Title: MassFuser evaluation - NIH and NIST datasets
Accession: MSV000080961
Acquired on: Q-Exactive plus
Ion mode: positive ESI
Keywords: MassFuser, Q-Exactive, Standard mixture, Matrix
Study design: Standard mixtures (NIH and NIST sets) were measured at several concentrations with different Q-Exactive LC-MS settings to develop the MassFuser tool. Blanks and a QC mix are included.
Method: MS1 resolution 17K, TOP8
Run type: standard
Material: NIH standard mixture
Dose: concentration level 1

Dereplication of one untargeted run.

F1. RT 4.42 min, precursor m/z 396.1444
103.039|13 <C4H7O3+>
163.040|3
165.055|100 <C9H9O3+>
166.058|4
169.050|13 <C8H9O4+>
177.055|8 <C10H9O3+>
189.078|14 <C11H11NO2+•>
190.086|9 <C11H12NO2+>
193.049|7 <C10H9O4+>
205.050|13 <C11H9O4+>
214.086|14 <C13H12NO2+>
232.097|90 <C13H14NO3+>
233.100|7
247.060|5 <C13H11O5+>
305.174|4
334.203|5
335.183|5
359.186|3
ID: Composition C22H22NO6+; not identified further. (p = 0.98)

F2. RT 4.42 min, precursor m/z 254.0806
95.086|4
105.034|15 <C7H5O+>
125.023|2 <C6H5O3+>
132.044|5 <C8H6NO+>
141.054|2
153.054|4
165.055|4 <C9H9O3+ loss of C6H3N>
196.003|2
205.008|9
208.076|5 <C14H10NO+ loss of CH2O2>
213.021|1
213.922|1
220.031|4
224.027|2
236.070|5 <C15H10NO2+ loss of H2O>
237.075|2
237.149|3
254.081|100 <C15H12NO3+ (precursor)>
ID: Composition C15H12NO3+; not identified further. (p = 0.99).
Chance of each structure for C15H11NO3 [M+H]+: 3-(2-nitrophenyl)-1-phenylprop-2-en-1-one, O=C(C=Cc1ccccc1[N+](=O)[O-])c1ccccc1 0.27; not listed 0.73

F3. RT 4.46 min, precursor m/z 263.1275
105.070|4
131.086|11 <C10H11+>
143.086|4
145.101|5 <C11H13+>
161.060|4
171.117|13 <C13H15+ loss of C2H4O4>
173.132|4
175.075|44 <C11H11O2+ loss of C4H8O2>
183.117|4 <C14H15+ loss of CH4O4>
189.127|14 <C13H17O+ loss of C2H2O3>
199.112|12 <C14H15O+ loss of CH2O2 + H2O>
203.070|100 <C12H11O3+ loss of C3H8O>
204.074|7
217.123|35 <C14H17O2+ loss of CH2O2>
227.107|6 <C15H15O2+ loss of 2 H2O>
245.117|55 <C15H17O3+ loss of H2O>
246.120|6
263.128|22 <C15H19O4+ (precursor)>
ID: Composition C15H19O4+; not identified further. (p = 1.00)

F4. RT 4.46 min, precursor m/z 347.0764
123.044|3 <C7H7O2+>
131.049|1
149.060|10 <C9H9O2+>
150.063|2
213.039|1
279.133|1
314.041|15 <C16H10O7+•>
315.045|2
317.029|37 <C15H9O8+ loss of C2H6>
318.032|4
332.052|18 <C16H12O8+•>
333.056|2
347.076|100 <C17H15O8+ (precursor)>
ID: Composition C17H15O8+; not identified further. Likely class: Flavonoids. (p = 1.00)

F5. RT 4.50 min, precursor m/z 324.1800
85.029|26
105.070|13 <C8H9+>
123.044|13
131.085|14 <C10H11+>
143.086|25 <C11H11+>
155.085|17 <C12H11+>
157.102|14 <C12H13+>
161.060|13 <C10H9O2+>
168.094|22 <C13H12+•>
171.117|100 <C13H15+>
173.133|14 <C13H17+>
181.101|19 <C14H13+>
183.117|97 <C14H15+>
199.112|12 <C14H15O+>
201.127|13 <C14H17O+>
211.112|21 <C15H15O+>
217.123|16 <C14H17O2+>
229.122|24 <C15H17O2+ loss of C2H9NO3>
ID: Tentative: Perymeniolide (C17H22O5, [M+NH4]+), C=C1C(=O)OC2C=C(COC(C)=O)CCC=C(CO)CCC12, or a close isomer. Class: Prenol lipids.

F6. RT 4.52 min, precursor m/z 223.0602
62.019|8
111.044|18 <C6H7O2+>
121.028|31 <C7H5O2+>
135.044|5 <C8H7O2+ loss of C3H4O3>
149.023|100 <C8H5O3+ loss of C3H6O2>
150.027|5
153.055|16 <C8H9O3+ loss of C3H2O2>
163.039|10 <C9H7O3+ loss of C2H4O2>
163.112|5
167.034|32 <C8H7O4+ loss of C3H4O>
176.981|6
180.025|6
181.050|37 <C9H9O4+ loss of C2H2O>
181.086|20
189.031|20
191.034|15 <C10H7O4+ loss of CH4O>
199.996|7
205.008|10
ID: Composition C11H11O5+; not identified further. (p = 1.00)

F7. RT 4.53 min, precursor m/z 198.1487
67.055|2
69.070|2
71.049|2
74.097|3 <C4H12N+>
86.060|62 <C4H8NO+>
95.086|9 <C7H11+>
97.065|5 <C6H9O+>
98.060|12 <C5H8NO+>
100.076|4 <C5H10NO+ loss of C6H10O>
106.992|4
123.044|2
125.003|9
126.955|4
144.966|3
158.003|5
174.985|2
195.031|2
198.149|100 <C11H20NO2+ (precursor)>
ID: Composition C11H20NO2+; not identified further. (p = 0.99)

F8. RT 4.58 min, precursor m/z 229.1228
81.070|13 <C6H9+>
95.085|13 <C7H11+>
109.101|10 <C8H13+>
143.086|18 <C11H11+ loss of C4H6O2>
151.148|8
155.086|17 <C12H11+ loss of C3H6O2>
157.101|19 <C12H13+ loss of C3H4O2>
168.093|22 <C13H12+•>
183.117|100 <C14H15+ loss of CH2O2>
184.120|10
185.013|8
185.133|11 <C14H17+ loss of CO2>
188.023|9
193.101|10 <C15H13+ loss of 2 H2O>
197.028|14
201.128|12 <C14H17O+ loss of CO>
211.112|26 <C15H15O+ loss of H2O>
229.122|41 <C15H17O2+ (precursor)>
ID: Composition C15H17O2+; not identified further. (p = 1.00)
